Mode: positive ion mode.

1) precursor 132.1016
86.0959	100	C5H12N+ (CH2O2 lost)
107.0252	16
110.0304	9
132.1022	75	C6H14NO2+ (precursor)
Best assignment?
Likely formula C6H13NO2 ([M+H]+, ion C6H14NO2+). Class: Carboxylic acids and derivatives. (p = 0.94). Elutes at 8.6 min.
Chance of each structure for C6H13NO2 [M+H]+: Isoleucine, CCC(C)C(N)C(=O)O 0.26 | Leucine, CC(C)CC(N)C(=O)O 0.05 | other 0.69

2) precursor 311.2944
81.0684	6	C6H9+
83.0847	16	C6H11+
93.0699	11	C7H9+
95.0855	38	C7H11+
97.0656	12	C6H9O+
97.0998	40	C7H13+
109.1002	17	C8H13+
111.1206	10
115.0749	20
121.1009	23	C9H13+ (C11H26O2 lost)
123.1144	10
125.1316	6	C9H17+ (C11H22O2 lost)
127.1090	7
133.1000	9
135.1155	36	C10H15+ (C10H24O2 lost)
137.1335	15	C10H17+ (C10H22O2 lost)
139.1126	13	C9H15O+ (C11H24O lost)
143.1041	7
149.1379	16
150.1378	13
151.1464	8	C11H19+ (C9H20O2 lost)
163.1480	23	C12H19+ (C8H20O2 lost)
171.1369	11	C10H19O2+ (C10H20 lost)
213.1964	9
227.1973	9
245.2279	12
246.2257	7
247.2438	36	C18H31+ (C2H8O2 lost)
263.2353	12
264.2393	12
265.2539	85	C18H33O+ (C2H6O lost)
266.2519	12
285.2706	7
294.1314	7
309.2740	12
311.2921	100	C20H39O2+ (precursor)
Which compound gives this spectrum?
Tentative: FA 18:1 ethyl ester (C20H38O2, [M+H]+). Double-bond position and branching are not determined. (fatty acid ester). Elutes at 1.1 min.

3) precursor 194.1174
123.0464	7
131.0058	8
135.0449	46	C8H7O2+ (C3H9N lost)
140.0105	11
146.9689	14
194.1156	100	C11H16NO2+ (precursor)
Annotation?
The ion is C11H16NO2+. (p = 0.90). Elutes at 3.7 min.

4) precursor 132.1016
84.0441	12	C4H6NO+ (C2H8O lost)
86.0956	100	C5H12N+ (CH2O2 lost)
90.9010	5
113.9661	11
119.0316	15
121.0346	12
132.1028	53	C6H14NO2+ (precursor)
Annotation?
Likely formula C6H13NO2 ([M+H]+, ion C6H14NO2+). Class: Carboxylic acids and derivatives. (p = 0.98). Elutes at 7.5 min.
Chance of each structure for C6H13NO2 [M+H]+: Isoleucine, CCC(C)C(N)C(=O)O 0.13 | Leucine, CC(C)CC(N)C(=O)O 0.05 | other 0.82

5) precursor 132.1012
86.0951	86	C5H12N+ (CH2O2 lost)
104.0094	7
108.9526	7
108.9888	12
132.1029	100	C6H14NO2+ (precursor)
Which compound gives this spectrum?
Likely formula C6H13NO2 ([M+H]+, ion C6H14NO2+). Class: Carboxylic acids and derivatives. (p = 0.92). Elutes at 6.4 min.
Chance of each structure for C6H13NO2 [M+H]+: Isoleucine, CCC(C)C(N)C(=O)O 0.26 | Leucine, CC(C)CC(N)C(=O)O 0.05 | other 0.69

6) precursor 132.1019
86.0960	100	C5H12N+ (CH2O2 lost)
113.9608	8
114.0550	16
132.1030	63	C6H14NO2+ (precursor)
Identity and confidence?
Likely formula C6H13NO2 ([M+H]+, ion C6H14NO2+). Class: Carboxylic acids and derivatives. (p = 0.98). Elutes at 5.4 min.
Chance of each structure for C6H13NO2 [M+H]+: Leucine, CC(C)CC(N)C(=O)O 0.45 | Isoleucine, CCC(C)C(N)C(=O)O 0.10 | other 0.45

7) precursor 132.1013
86.0965	82	C5H12N+ (CH2O2 lost)
87.0999	9
99.0410	11
112.0303	11
129.0277	15
132.1018	100	C6H14NO2+ (precursor)
Annotation?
Likely formula C6H13NO2 ([M+H]+, ion C6H14NO2+). Class: Carboxylic acids and derivatives. (p = 0.92). Elutes at 4.3 min.
Chance of each structure for C6H13NO2 [M+H]+: Leucine, CC(C)CC(N)C(=O)O 0.26 | Isoleucine, CCC(C)C(N)C(=O)O 0.04 | other 0.70

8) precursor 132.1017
86.0963	100	C5H12N+ (CH2O2 lost)
90.9449	11
104.0070	16
113.9645	10
132.1005	96	C6H14NO2+ (precursor)
Best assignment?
Likely formula C6H13NO2 ([M+H]+, ion C6H14NO2+). Class: Carboxylic acids and derivatives. (p = 0.95). Elutes at 7.5 min.
Chance of each structure for C6H13NO2 [M+H]+: Isoleucine, CCC(C)C(N)C(=O)O 0.26 | Leucine, CC(C)CC(N)C(=O)O 0.05 | other 0.69

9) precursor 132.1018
80.0219	5
86.0957	100	C5H12N+ (CH2O2 lost)
98.0164	8
113.9658	12
114.0855	5
120.0276	9
122.0213	5
132.1026	96	C6H14NO2+ (precursor)
What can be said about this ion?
Likely formula C6H13NO2 ([M+H]+, ion C6H14NO2+). Class: Carboxylic acids and derivatives. (p = 0.93). Elutes at 6.4 min.
Chance of each structure for C6H13NO2 [M+H]+: Leucine, CC(C)CC(N)C(=O)O 0.49 | Isoleucine, CCC(C)C(N)C(=O)O 0.07 | other 0.44

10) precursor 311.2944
81.0700	16	C6H9+
83.0858	23	C6H11+
85.0954	8
95.0849	12	C7H11+
96.0884	7
97.0994	21	C7H13+
109.1004	20	C8H13+
110.1037	9
111.0762	13
111.1175	26	C8H15+
121.0994	16	C9H13+ (C11H26O2 lost)
123.1176	19	C9H15+ (C11H24O2 lost)
125.1321	11	C9H17+ (C11H22O2 lost)
129.0925	9	C7H13O2+ (C13H26 lost)
133.0991	12
135.1126	16
137.1320	13	C10H17+ (C10H22O2 lost)
139.1141	10
149.1329	31	C11H17+ (C9H22O2 lost)
153.1224	7
153.1599	9
163.1498	12
164.1570	7
165.1640	7	C12H21+ (C8H18O2 lost)
181.1601	15	C12H21O+ (C8H18O lost)
185.1528	7	C11H21O2+ (C9H18 lost)
245.2274	12
246.2252	10
247.2400	47	C18H31+ (C2H8O2 lost)
248.2480	9
263.2346	14
265.2535	95	C18H33O+ (C2H6O lost)
266.2575	11
303.2961	7
309.2794	15
311.2918	100	C20H39O2+ (precursor)
Identity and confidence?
C20H38O2, [M+H]+: FA 18:1 ethyl ester or an isomer (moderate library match). Double-bond position and branching are not determined. Elutes at 0.6 min.

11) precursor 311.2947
83.0843	16	C6H11+
84.0908	11
91.0532	9	C7H7+
93.0727	8
95.0833	18
97.0647	26	C6H9O+
97.1014	25	C7H13+
105.0427	10
107.0855	9	C8H11+
109.0980	12
111.1166	21	C8H15+
113.0932	14
121.1035	13
123.1157	19	C9H15+ (C11H24O2 lost)
125.1326	12	C9H17+ (C11H22O2 lost)
127.1118	8	C8H15O+ (C12H24O lost)
129.0901	13	C7H13O2+ (C13H26 lost)
135.1173	34	C10H15+ (C10H24O2 lost)
139.1124	34	C9H15O+ (C11H24O lost)
139.1460	9
144.1039	8
149.1304	19
151.1509	12
153.1665	10
163.1505	29
175.1554	11
245.2277	14	C18H29+ (C2H10O2 lost)
247.2411	78	C18H31+ (C2H8O2 lost)
248.2441	18
263.2363	15	C18H31O+ (C2H8O lost)
264.2070	10
265.2536	68	C18H33O+ (C2H6O lost)
266.2548	10
285.2833	16
309.2779	20
311.2915	100	C20H39O2+ (precursor)
What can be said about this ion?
Lipid FA 18:1 ethyl ester (C20H38O2, [M+H]+); chains and positions are not fixed. (p = 0.94). Elutes at 1.2 min.

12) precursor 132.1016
86.0973	50	C5H12N+ (CH2O2 lost)
113.9643	4
115.9550	4
118.0369	4
129.0188	7
132.1005	100	C6H14NO2+ (precursor)
Which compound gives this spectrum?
Likely formula C6H13NO2 ([M+H]+, ion C6H14NO2+). Class: Carboxylic acids and derivatives. (p = 0.91). Elutes at 7.5 min.
Chance of each structure for C6H13NO2 [M+H]+: Isoleucine, CCC(C)C(N)C(=O)O 0.26 | Leucine, CC(C)CC(N)C(=O)O 0.05 | other 0.69

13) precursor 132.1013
86.0966	100	C5H12N+ (CH2O2 lost)
87.1005	5
88.0148	10
97.9911	5
100.0121	5
100.9903	5
108.9139	6
114.9631	5
128.0229	8
132.1019	79	C6H14NO2+ (precursor)
What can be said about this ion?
Likely formula C6H13NO2 ([M+H]+, ion C6H14NO2+). Class: Carboxylic acids and derivatives. (p = 0.95). Elutes at 5.9 min.
Chance of each structure for C6H13NO2 [M+H]+: Leucine, CC(C)CC(N)C(=O)O 0.17 | Isoleucine, CCC(C)C(N)C(=O)O 0.04 | other 0.79

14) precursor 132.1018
86.0954	100	C5H12N+ (CH2O2 lost)
87.0943	7
111.0191	6
113.9622	5
120.0265	7
122.0179	12
130.0124	6
132.1021	78	C6H14NO2+ (precursor)
What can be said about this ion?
Likely formula C6H13NO2 ([M+H]+, ion C6H14NO2+). (p = 0.93). Elutes at 6.4 min.
Chance of each structure for C6H13NO2 [M+H]+: Leucine, CC(C)CC(N)C(=O)O 0.49 | Isoleucine, CCC(C)C(N)C(=O)O 0.07 | other 0.44

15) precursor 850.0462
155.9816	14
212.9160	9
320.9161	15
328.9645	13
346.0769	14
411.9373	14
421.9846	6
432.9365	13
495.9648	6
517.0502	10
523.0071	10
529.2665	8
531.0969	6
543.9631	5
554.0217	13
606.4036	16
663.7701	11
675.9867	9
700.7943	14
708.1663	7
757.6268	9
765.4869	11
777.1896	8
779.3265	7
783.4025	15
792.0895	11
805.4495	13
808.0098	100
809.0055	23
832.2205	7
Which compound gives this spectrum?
No annotation. Elutes at 3.4 min.

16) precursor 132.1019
86.0145	9
86.0960	100	C5H12N+ (CH2O2 lost)
90.9023	6
132.1031	93	C6H14NO2+ (precursor)
Identity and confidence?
Likely formula C6H13NO2 ([M+H]+, ion C6H14NO2+). Class: Carboxylic acids and derivatives. (p = 0.93). Elutes at 6.9 min.
Chance of each structure for C6H13NO2 [M+H]+: Isoleucine, CCC(C)C(N)C(=O)O 0.26 | Leucine, CC(C)CC(N)C(=O)O 0.05 | other 0.69

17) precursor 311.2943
81.0715	14	C6H9+
83.0826	18
95.0874	5
97.1004	32	C7H13+
109.1002	13	C8H13+
111.0797	15	C7H11O+
111.1154	19	C8H15+
115.0734	13
121.1034	15
123.1170	5	C9H15+ (C11H24O2 lost)
125.1343	5
135.1169	23	C10H15+ (C10H24O2 lost)
137.1325	8	C10H17+ (C10H22O2 lost)
139.1485	9	C10H19+ (C10H20O2 lost)
140.1399	5
149.1372	15
165.1638	8	C12H21+ (C8H18O2 lost)
171.1353	11
172.1415	5
178.1652	9
193.1686	7
223.2437	5	C16H31+ (C4H8O2 lost)
227.2134	6
245.2268	17	C18H29+ (C2H10O2 lost)
246.2284	12
247.2425	51	C18H31+ (C2H8O2 lost)
248.2439	15
263.2328	7
264.2374	5
265.2522	76	C18H33O+ (C2H6O lost)
266.2553	19
285.2810	12	C18H37O2+ (C2H2 lost)
293.2904	6
309.2849	12
309.6834	5
311.2922	100
What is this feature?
Likely formula C20H38O2 ([M+H]+, ion C20H39O2+). (p = 0.91). Elutes at 0.8 min.

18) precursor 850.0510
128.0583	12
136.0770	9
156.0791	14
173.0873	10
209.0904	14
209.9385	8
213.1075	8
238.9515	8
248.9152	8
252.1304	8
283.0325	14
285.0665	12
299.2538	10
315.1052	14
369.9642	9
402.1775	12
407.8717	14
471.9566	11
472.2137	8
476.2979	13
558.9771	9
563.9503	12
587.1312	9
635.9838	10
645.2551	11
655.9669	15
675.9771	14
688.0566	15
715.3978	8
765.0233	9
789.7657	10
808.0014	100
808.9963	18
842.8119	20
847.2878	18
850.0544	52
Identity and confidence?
No annotation. Elutes at 6.1 min.

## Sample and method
Mass spectrometer: maXis
Sample metadata: run type: blank
Data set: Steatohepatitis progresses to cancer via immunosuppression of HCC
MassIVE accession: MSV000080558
